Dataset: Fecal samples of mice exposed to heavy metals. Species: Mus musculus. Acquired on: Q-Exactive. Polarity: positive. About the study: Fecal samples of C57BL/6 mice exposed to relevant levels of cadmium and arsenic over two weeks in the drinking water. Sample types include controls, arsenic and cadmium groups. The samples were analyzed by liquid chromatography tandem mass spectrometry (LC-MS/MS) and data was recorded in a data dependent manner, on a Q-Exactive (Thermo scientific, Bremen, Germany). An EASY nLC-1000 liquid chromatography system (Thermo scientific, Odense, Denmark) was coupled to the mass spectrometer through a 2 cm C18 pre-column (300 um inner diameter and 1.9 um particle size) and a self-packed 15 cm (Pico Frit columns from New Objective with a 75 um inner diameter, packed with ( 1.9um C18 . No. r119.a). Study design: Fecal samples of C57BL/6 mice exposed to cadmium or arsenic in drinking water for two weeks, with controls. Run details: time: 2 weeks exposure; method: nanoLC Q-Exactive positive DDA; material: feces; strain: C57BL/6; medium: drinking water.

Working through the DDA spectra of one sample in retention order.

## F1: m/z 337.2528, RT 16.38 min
81.0705  5 C6H9+
93.0707  4 C7H9+
95.0862  8 C7H11+
107.0863  8 C8H11+
109.1018  6 C8H13+
119.0859  5 C9H11+
121.1016  12 C9H13+
123.0810  5 C8H11O+
135.1170  5 C10H15+
145.1016  4 C11H13+ (C13H20O lost)
157.1014  5 C12H13+ (C12H20O lost)
159.1169  10 C12H15+ (C12H18O lost)
185.1327  8 C14H17+ (C10H16O lost)
209.1328  5 C16H17+ (C8H16O lost)
211.1485  14 C16H19+ (C8H14O lost)
213.1641  16 C16H21+ (C8H12O lost)
223.1494  8 C17H19+ (C7H14O lost)
225.1648  7 C17H21+ (C7H12O lost)
227.1437  8 C16H19O+ (C8H14 lost)
227.1787  7
229.1589  8 C16H21O+ (C8H12 lost)
241.1584  7
255.1754  4 C18H23O+ (C6H10 lost)
267.2123  10 C20H27+ (C4H6O lost)
279.2106  7
299.0623  5
319.2431  25 C24H31+ (H2O lost)
337.2542  100 C24H33O+ precursor
Interpretation: The ion is C24H33O+. Possibly formed in the source.

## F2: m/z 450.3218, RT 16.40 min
60.0454  58
60.0567  8
60.0816  4
147.1168  4 C11H15+
159.1167  3
213.1653  9 C16H21+
241.1953  4
285.2222  5 C20H29O+ (C6H15NO4 lost)
319.2431  14 C24H31+ (C2H13NO5 lost)
337.2537  59 C24H33O+ (C2H11NO4 lost)
338.2558  4
355.2640  100 C24H35O2+ (C2H9NO3 lost)
356.2672  5
373.2745  17 C24H37O3+ (C2H7NO2 lost)
Interpretation: Ion formula probably C26H44NO5+. Class: Steroids and steroid derivatives.

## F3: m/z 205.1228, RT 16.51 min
52.9860  1
57.0707  3 C4H9+ (C9H8O2 lost)
59.0502  1 C3H7O+ (C10H10O lost)
64.9083  1
68.9566  1
81.0705  2 C6H9+ (C7H8O2 lost)
87.0447  30 C4H7O2+ (C9H10 lost)
117.0701  4 C9H9+ (C4H8O2 lost)
135.1174  2 C10H15+ (C3H2O2 lost)
143.0856  3 C11H11+ (C2H6O2 lost)
145.0656  3 C10H9O+ (C3H8O lost)
145.1012  3 C11H13+ (C2H4O2 lost)
149.0241  8
149.0602  3 C9H9O2+ (C4H8 lost)
149.1331  2 C11H17+ (C2O2 lost)
159.0807  4 C11H11O+ (C2H6O lost)
159.1171  10 C12H15+ (CH2O2 lost)
163.1117  8 C11H15O+ (C2H2O lost)
187.1126  4 C13H15O+ (H2O lost)
188.0726  2
205.1228  100 C13H17O2+ precursor
Interpretation: The ion is C13H17O2+.

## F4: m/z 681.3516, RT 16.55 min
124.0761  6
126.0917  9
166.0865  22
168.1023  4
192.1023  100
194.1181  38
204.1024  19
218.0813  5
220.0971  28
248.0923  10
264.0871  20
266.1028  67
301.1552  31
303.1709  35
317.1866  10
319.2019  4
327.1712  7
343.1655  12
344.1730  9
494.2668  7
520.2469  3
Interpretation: Unknown.

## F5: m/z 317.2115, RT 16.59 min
57.0708  41 C4H9+
67.0551  26 C5H7+
69.0708  67 C5H9+
71.0864  57 C5H11+
81.0706  80 C6H9+
83.0863  90 C6H11+
85.1019  24 C6H13+
93.0708  24 C7H9+
95.0861  98 C7H11+
97.1018  100 C7H13+
107.0861  30 C8H11+
109.1017  67 C8H13+
111.1173  41 C8H15+
119.0861  23 C9H11+ (C11H18O3 lost)
121.1016  32 C9H13+ (C11H16O3 lost)
123.1171  45 C9H15+ (C11H14O3 lost)
133.1015  32 C10H13+ (C10H16O3 lost)
135.1172  29 C10H15+ (C10H14O3 lost)
137.1328  23 C10H17+ (C10H12O3 lost)
141.1276  40 C9H17O+ (C11H12O2 lost)
147.1170  33 C11H15+ (C9H14O3 lost)
151.1123  21 C10H15O+ (C10H14O2 lost)
155.1432  43 C10H19O+ (C10H10O2 lost)
161.1329  19 C12H17+ (C8H12O3 lost)
163.1484  19 C12H19+ (C8H10O3 lost)
245.2271  41 C18H29+ (C2O3 lost)
263.2358  22
299.2007  41 C20H27O2+ (H2O lost)
Interpretation: Ion formula probably C20H29O3+.

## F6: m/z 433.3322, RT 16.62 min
81.0706  10 C6H9+
93.0706  6 C7H9+
95.0861  14 C7H11+
97.1019  32 C7H13+
98.9848  12
107.0861  17 C8H11+
109.1016  17 C8H13+
119.0862  14 C9H11+
121.1014  6 C9H13+
123.1175  7 C9H15+
131.0859  13 C10H11+
133.1017  14 C10H13+
143.1072  10 C8H15O2+
145.1017  16 C11H13+
147.1172  16 C11H15+
159.1173  17 C12H15+
161.1331  10 C12H17+
173.1330  11 C13H17+
187.1487  7 C14H19+
199.1487  6 C15H19+
201.1646  11 C15H21+
213.1647  34 C16H21+
227.1797  11 C17H23+
241.1960  23 C18H25+ (C9H20O4 lost)
253.1956  18
254.2038  32 C19H26+•
255.2115  100 C19H27+ (C8H18O4 lost)
397.3115  64 C27H41O2+ (2 H2O lost)
Interpretation: The ion is C27H45O4+. Class: Steroids and steroid derivatives.

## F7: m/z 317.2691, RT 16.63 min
55.0552  17 C4H7+
57.0709  40 C4H9+
67.0551  28 C5H7+
69.0708  67 C5H9+
71.0864  48 C5H11+
81.0706  84 C6H9+
83.0863  83 C6H11+
85.1022  29 C6H13+
95.0862  100 C7H11+
97.1018  92 C7H13+
105.0703  18 C8H9+
107.0862  27 C8H11+
109.1016  62 C8H13+
111.1173  43 C8H15+
119.0863  25 C9H11+ (C9H26O4 lost)
121.1017  22 C9H13+ (C9H24O4 lost)
123.1171  35 C9H15+ (C9H22O4 lost)
133.1017  48 C10H13+ (C8H24O4 lost)
135.1171  20 C10H15+ (C8H22O4 lost)
137.1328  22 C10H17+ (C8H20O4 lost)
141.1277  42 C9H17O+ (C9H20O3 lost)
147.1170  28 C11H15+ (C7H22O4 lost)
151.1124  23 C10H15O+ (C8H22O3 lost)
155.1434  44 C10H19O+ (C8H18O3 lost)
161.1333  31 C12H17+ (C6H20O4 lost)
245.2266  35 C18H29+ (H8O4 lost)
263.2374  17 C18H31O+ (3 H2O lost)
299.2019  23
Interpretation: The ion is C18H37O4+. Class: Fatty Acyls.

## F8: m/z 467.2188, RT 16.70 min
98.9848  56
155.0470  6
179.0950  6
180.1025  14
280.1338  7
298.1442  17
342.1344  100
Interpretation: No annotation.

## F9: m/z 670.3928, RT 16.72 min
86.0971  74 C5H12N+
98.9848  19
116.0712  6 C5H10NO2+
142.0866  6 C7H12NO2+
168.1385  7 C10H18NO+
186.1493  42 C10H20NO2+
196.1338  100 C11H18NO2+
198.1131  4
214.1443  49 C11H20NO3+
244.1185  18 C11H18NO5+
314.1974  3
344.1702  14
457.2560  4 C22H37N2O8+
Interpretation: C33H56N3O11+; most likely C33H55N3O11 as [M+H]+. No structure assigned. Class: Peptidomimetics.
Ranked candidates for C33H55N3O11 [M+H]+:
  0.18 CC(C)C1OC(=O)C(C(C)C)N(C)C(=O)C(C(C)C)OC(=O)C(C(C)C(=O)O)N(C)C(=O)C(C(C)C)OC(=O)C(C(C)C)N(C)C1=O (in silico)
  0.82 something else

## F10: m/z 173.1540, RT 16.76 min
57.0708  26 C4H9+ (C6H12O2 lost)
67.0551  47 C5H7+ (C5H14O2 lost)
69.0706  11 C5H9+ (C5H12O2 lost)
71.0499  9 C4H7O+ (C6H14O lost)
75.0448  9 C3H7O2+ (C7H14 lost)
80.9239  7
81.0708  24 C6H9+ (C4H12O2 lost)
85.0654  11 C5H9O+ (C5H12O lost)
89.0605  36
95.0503  7
95.0863  49 C7H11+ (C3H10O2 lost)
97.0653  21
98.9848  54
101.0605  6 C5H9O2+ (C5H12 lost)
103.0762  12 C5H11O2+ (C5H10 lost)
109.1018  100 C8H13+ (C2H8O2 lost)
111.0446  10
113.0603  9
113.0966  7 C7H13O+ (C3H8O lost)
115.0759  7 C6H11O2+ (C4H10 lost)
117.0914  6 C6H13O2+ (C4H8 lost)
119.0858  8
127.0759  21
127.1117  6 C8H15O+ (C2H6O lost)
146.0599  8
155.0704  23
155.1062  7
173.1540  6 C10H21O2+ precursor
Interpretation: C10H21O2+; most likely C10H20O2 as [M+H]+. No structure assigned.

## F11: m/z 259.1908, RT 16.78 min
55.0551  11 C4H7+
57.0708  30 C4H9+
67.0552  8 C5H7+ (C9H20O4 lost)
69.0708  48 C5H9+ (C9H18O4 lost)
71.0864  25 C5H11+ (C9H16O4 lost)
81.0708  7 C6H9+ (C8H18O4 lost)
83.0500  6 C5H7O+ (C9H20O3 lost)
83.0863  5 C6H11+ (C8H16O4 lost)
85.0290  7 C4H5O2+ (C10H22O2 lost)
95.0862  21 C7H11+ (C7H16O4 lost)
101.0239  37 C4H5O3+ (C10H22O lost)
101.0604  65 C5H9O2+ (C9H18O2 lost)
109.0655  5 C7H9O+ (C7H18O3 lost)
111.0446  100 C6H7O2+ (C8H20O2 lost)
119.0858  5 C9H11+ (C5H16O4 lost)
121.0652  7 C8H9O+ (C6H18O3 lost)
121.1018  8 C9H13+ (C5H14O4 lost)
129.0551  85 C6H9O3+ (C8H18O lost)
133.1012  5 C10H13+ (C4H14O4 lost)
137.0602  21 C8H9O2+ (C6H18O2 lost)
144.0446  10
147.0656  27 C6H11O4+ (C8H16 lost)
151.1123  39
170.8676  4
175.1123  7 C12H15O+ (C2H12O3 lost)
183.1409  5
193.1228  21 C12H17O2+ (C2H10O2 lost)
211.1341  10 C12H19O3+ (C2H8O lost)
Interpretation: C14H27O4+; most likely C14H26O4 as [M+H]+. No structure assigned.

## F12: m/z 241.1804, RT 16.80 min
55.0551  27 C4H7+ (C10H18O3 lost)
57.0708  51 C4H9+ (C10H16O3 lost)
67.0550  39 C5H7+ (C9H18O3 lost)
69.0707  63 C5H9+ (C9H16O3 lost)
71.0500  21 C4H7O+ (C10H18O2 lost)
71.0863  34 C5H11+ (C9H14O3 lost)
79.0550  18 C6H7+ (C8H18O3 lost)
81.0706  86 C6H9+ (C8H16O3 lost)
83.0863  56 C6H11+ (C8H14O3 lost)
93.0706  33 C7H9+ (C7H16O3 lost)
95.0862  70 C7H11+ (C7H14O3 lost)
97.0654  19 C6H9O+ (C8H16O2 lost)
97.1018  50 C7H13+ (C7H12O3 lost)
99.0811  22 C6H11O+ (C8H14O2 lost)
107.0860  46 C8H11+ (C6H14O3 lost)
109.1017  45 C8H13+ (C6H12O3 lost)
111.0447  23 C6H7O2+ (C8H18O lost)
111.0809  18 C7H11O+ (C7H14O2 lost)
111.1175  17 C8H15+ (C6H10O3 lost)
121.1015  70 C9H13+ (C5H12O3 lost)
123.1173  42 C9H15+ (C5H10O3 lost)
125.0964  17 C8H13O+ (C6H12O2 lost)
129.0550  19 C6H9O3+ (C8H16 lost)
135.1170  39 C10H15+ (C4H10O3 lost)
149.1329  21 C11H17+ (C3H8O3 lost)
163.1485  100 C12H19+ (C2H6O3 lost)
181.1590  31 C12H21O+ (C2H4O2 lost)
205.1955  29
Interpretation: The ion is C14H25O3+.

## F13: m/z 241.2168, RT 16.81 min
55.0552  21 C4H7+ (C11H22O2 lost)
57.0708  36 C4H9+ (C11H20O2 lost)
67.0551  29 C5H7+ (C10H22O2 lost)
69.0707  61 C5H9+ (C10H20O2 lost)
71.0864  36 C5H11+ (C10H18O2 lost)
79.0550  12 C6H7+ (C9H22O2 lost)
81.0706  56 C6H9+ (C9H20O2 lost)
83.0863  46 C6H11+ (C9H18O2 lost)
85.1019  11 C6H13+ (C9H16O2 lost)
93.0706  32 C7H9+ (C8H20O2 lost)
95.0863  55 C7H11+ (C8H18O2 lost)
97.0655  23 C6H9O+ (C9H20O lost)
97.1019  43 C7H13+ (C8H16O2 lost)
99.0812  22 C6H11O+ (C9H18O lost)
107.0860  43 C8H11+ (C7H18O2 lost)
109.1021  42 C8H13+ (C7H16O2 lost)
111.0448  26
111.0811  25 C7H11O+ (C8H18O lost)
111.1172  11 C8H15+ (C7H14O2 lost)
121.1016  65 C9H13+ (C6H16O2 lost)
123.0811  19 C8H11O+ (C7H18O lost)
123.1169  43 C9H15+ (C6H14O2 lost)
135.1174  55
149.1336  37
163.1482  100 C12H19+ (C3H10O2 lost)
181.1595  54 C12H21O+ (C3H8O lost)
205.1956  34 C15H25+ (2 H2O lost)
241.2173  31 C15H29O2+ precursor
Interpretation: C15H29O2+; most likely C15H28O2 as [M+H]+. No structure assigned. Class: Fatty Acyls.

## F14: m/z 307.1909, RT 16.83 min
67.0554  24 C5H7+
69.0711  12 C5H9+
79.0552  23 C6H7+
81.0707  40 C6H9+
85.0657  12 C5H9O+
93.0706  100 C7H9+
95.0863  22 C7H11+
107.0864  42 C8H11+
109.1023  29 C8H13+ (C10H14O4 lost)
111.0811  52 C7H11O+ (C11H16O3 lost)
121.1021  29 C9H13+ (C9H14O4 lost)
131.0858  12 C10H11+ (C8H16O4 lost)
137.0603  26 C8H9O2+ (C10H18O2 lost)
149.0970  10 C10H13O+ (C8H14O3 lost)
149.1328  55 C11H17+ (C7H10O4 lost)
163.0765  28 C10H11O2+ (C8H16O2 lost)
165.0553  60 C9H9O3+ (C9H18O lost)
169.1024  36
183.1177  11
191.1081  11 C12H15O2+ (C6H12O2 lost)
192.1393  28
215.1080  28
225.1643  42 C17H21+ (CH6O4 lost)
243.1755  23 C17H23O+ (CH2O2 + H2O lost)
253.1606  21 C18H21O+ (3 H2O lost)
271.1696  56 C18H23O2+ (2 H2O lost)
289.1805  11 C18H25O3+ (H2O lost)
290.2123  13
Interpretation: The ion is C18H27O4+.

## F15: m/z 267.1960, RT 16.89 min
55.0552  11 C4H7+
57.0708  22 C4H9+
67.0551  30 C5H7+
69.0708  84 C5H9+ (C11H18O3 lost)
71.0863  12 C5H11+ (C11H16O3 lost)
81.0707  75 C6H9+ (C10H18O3 lost)
83.0863  65 C6H11+ (C10H16O3 lost)
93.0705  12 C7H9+ (C9H18O3 lost)
95.0861  100 C7H11+ (C9H16O3 lost)
97.1020  48 C7H13+ (C9H14O3 lost)
98.9845  21
107.0857  10 C8H11+ (C8H16O3 lost)
109.1018  77 C8H13+ (C8H14O3 lost)
111.1177  22 C8H15+ (C8H12O3 lost)
119.0859  41 C9H11+ (C7H16O3 lost)
121.1015  10 C9H13+ (C7H14O3 lost)
123.1172  41 C9H15+ (C7H12O3 lost)
133.1017  62 C10H13+ (C6H14O3 lost)
135.1170  25 C10H15+ (C6H12O3 lost)
137.0961  8 C9H13O+ (C7H14O2 lost)
147.1172  29 C11H15+ (C5H12O3 lost)
149.1321  15
165.0917  20 C10H13O2+ (C6H14O lost)
203.1801  76 C15H23+ (CH2O2 + H2O lost)
231.1751  10 C16H23O+ (2 H2O lost)
231.2109  8
239.2010  28 C15H27O2+ (CO lost)
249.1866  10 C16H25O2+ (H2O lost)
Interpretation: The ion is C16H27O3+.

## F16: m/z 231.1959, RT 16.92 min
55.0553  5 C4H7+ (C9H20O3 lost)
57.0710  3
69.0708  17 C5H9+ (C8H18O3 lost)
95.0865  4
97.0653  12 C6H9O+ (C7H18O2 lost)
97.1018  76 C7H13+ (C6H14O3 lost)
99.0813  5 C6H11O+ (C7H16O2 lost)
101.0605  3
111.1173  54 C8H15+ (C5H12O3 lost)
121.1014  9 C9H13+ (C4H14O3 lost)
139.1121  92
157.1227  100 C9H17O2+ (C4H10O lost)
175.1334  6 C9H19O3+ (C4H8 lost)
Interpretation: C13H27O3+; most likely C13H26O3 as [M+H]+. No structure assigned.

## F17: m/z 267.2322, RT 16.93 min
55.0553  10 C4H7+
57.0709  9 C4H9+
67.0553  23 C5H7+
69.0707  47 C5H9+ (C12H22O2 lost)
71.0502  9 C4H7O+ (C13H24O lost)
71.0865  8 C5H11+ (C12H20O2 lost)
81.0707  62 C6H9+ (C11H22O2 lost)
83.0862  36 C6H11+ (C11H20O2 lost)
93.0708  7 C7H9+ (C10H22O2 lost)
95.0861  100 C7H11+ (C10H20O2 lost)
97.1016  42 C7H13+ (C10H18O2 lost)
98.9852  19
105.0710  7 C8H9+ (C9H22O2 lost)
107.0863  9 C8H11+ (C9H20O2 lost)
109.1018  67 C8H13+ (C9H18O2 lost)
111.1177  11 C8H15+ (C9H16O2 lost)
119.0866  10 C9H11+ (C8H20O2 lost)
121.1018  18 C9H13+ (C8H18O2 lost)
123.0813  6 C8H11O+ (C9H20O lost)
123.1176  30 C9H15+ (C8H16O2 lost)
133.1018  27 C10H13+ (C7H18O2 lost)
135.1179  7 C10H15+ (C7H16O2 lost)
137.1334  8 C10H17+ (C7H14O2 lost)
147.1178  21
165.0918  6
203.1797  37 C15H23+ (C2H8O2 lost)
231.2124  8 C17H27+ (2 H2O lost)
249.2590  6
Interpretation: The ion is C17H31O2+.

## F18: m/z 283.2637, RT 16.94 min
55.0553  10 C4H7+
57.0708  41 C4H9+
67.0553  23 C5H7+
69.0708  46 C5H9+
71.0863  36 C5H11+
79.0554  8 C6H7+
81.0707  47 C6H9+
83.0500  10 C5H7O+
83.0863  44 C6H11+
85.1022  16 C6H13+ (C12H22O2 lost)
89.0604  100
93.0707  16 C7H9+ (C11H26O2 lost)
95.0862  71 C7H11+ (C11H24O2 lost)
97.0658  16 C6H9O+ (C12H26O lost)
97.1017  28 C7H13+ (C11H22O2 lost)
98.9850  10
107.0866  21 C8H11+ (C10H24O2 lost)
109.1018  46 C8H13+ (C10H22O2 lost)
111.1173  15 C8H15+ (C10H20O2 lost)
121.1020  25 C9H13+ (C9H22O2 lost)
123.0812  8 C8H11O+ (C10H24O lost)
123.1177  22 C9H15+ (C9H20O2 lost)
125.0967  7 C8H13O+ (C10H22O lost)
133.0862  29
135.1176  18 C10H15+ (C8H20O2 lost)
149.1331  17 C11H17+ (C7H18O2 lost)
265.2544  9 C18H33O+ (H2O lost)
283.2635  37 C18H35O2+ precursor
Interpretation: C18H35O2+; most likely C18H34O2 as [M+H]+. No structure assigned.

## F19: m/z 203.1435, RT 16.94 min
83.0497  4
157.1014  3
170.1096  29 C13H14+•
185.1329  99 C14H17+ (H2O lost)
186.1361  3
203.1436  100 C14H19O+ precursor
Interpretation: The ion is C14H19O+.

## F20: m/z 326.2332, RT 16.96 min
57.0346  10 C3H5O+
67.0552  27 C5H7+
69.0708  17 C5H9+
81.0707  15 C6H9+
91.0551  7 C7H7+
95.0863  27 C7H11+
98.9848  11
109.1019  44 C8H13+
111.0809  8 C7H11O+
119.0859  18 C9H11+
127.1124  10 C8H15O+ (C10H17NO3 lost)
131.0861  12 C10H11+ (C8H21NO4 lost)
133.1018  8 C10H13+ (C8H19NO4 lost)
137.0963  13 C9H13O+ (C9H19NO3 lost)
145.1019  11 C11H13+ (C7H19NO4 lost)
147.0807  20 C10H11O+ (C8H21NO3 lost)
163.0759  10 C10H11O2+ (C8H21NO2 lost)
165.0915  100 C10H13O2+ (C8H19NO2 lost)
171.1177  11 C13H15+ (C5H17NO4 lost)
177.0916  7 C11H13O2+ (C7H19NO2 lost)
189.0914  10
203.1078  8
227.1803  41 C17H23+ (CH9NO4 lost)
229.1959  9 C17H25+ (CH7NO4 lost)
245.1909  20 C17H25O+ (CH7NO3 lost)
255.1742  13
273.1857  33 C18H25O2+ (2 H2O + NH3 lost)
291.1965  10 C18H27O3+ (H2O + NH3 lost)
Interpretation: C18H32NO4+; most likely C18H28O4 as [M+NH4]+. No structure assigned.

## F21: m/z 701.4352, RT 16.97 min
86.0972  59 C5H12N+
98.9849  17
112.0761  8 C6H10NO+
130.0867  5 C6H12NO2+
132.1023  6 C6H14NO2+
180.1017  4
186.1495  45 C10H20NO2+
196.1338  100 C11H18NO2+
214.1443  98 C11H20NO3+
240.1238  20 C12H18NO4+
258.1345  24 C12H20NO5+
314.1978  8 C16H28NO5+
357.2788  9
358.1858  7
471.2729  6 C23H39N2O8+
Interpretation: C34H61N4O11+; most likely C34H57N3O11 as [M+NH4]+. No structure assigned. Class: Peptidomimetics.
Ranked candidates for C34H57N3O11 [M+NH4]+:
  0.06 CCC(C(=O)O)C1C(=O)OC(C(C)C)C(=O)N(C)C(C(C)C)C(=O)OC(C(C)C)C(=O)N(C)C(C(C)C)C(=O)OC(C(C)C)C(=O)N1C (in silico)
  0.04 CC(C)C1OC(=O)C(C(C)C)N(C)C(=O)C(C(C)C)OC(=O)C(C(C)CC(=O)O)N(C)C(=O)C(C(C)C)OC(=O)C(C(C)C)N(C)C1=O (in silico)
  0.03 CCC(C(=O)O)C1OC(=O)C(C(C)C)N(C)C(=O)C(C(C)C)OC(=O)C(C(C)C)N(C)C(=O)C(C(C)C)OC(=O)C(C(C)C)N(C)C1=O (in silico)
  0.87 something else

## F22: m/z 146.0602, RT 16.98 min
91.0548  6 C7H7+ (C2HNO lost)
118.0657  100 C8H8N+ (CO lost)
123.9649  10
146.0605  68 C9H8NO+ precursor
Interpretation: The ion is C9H8NO+.
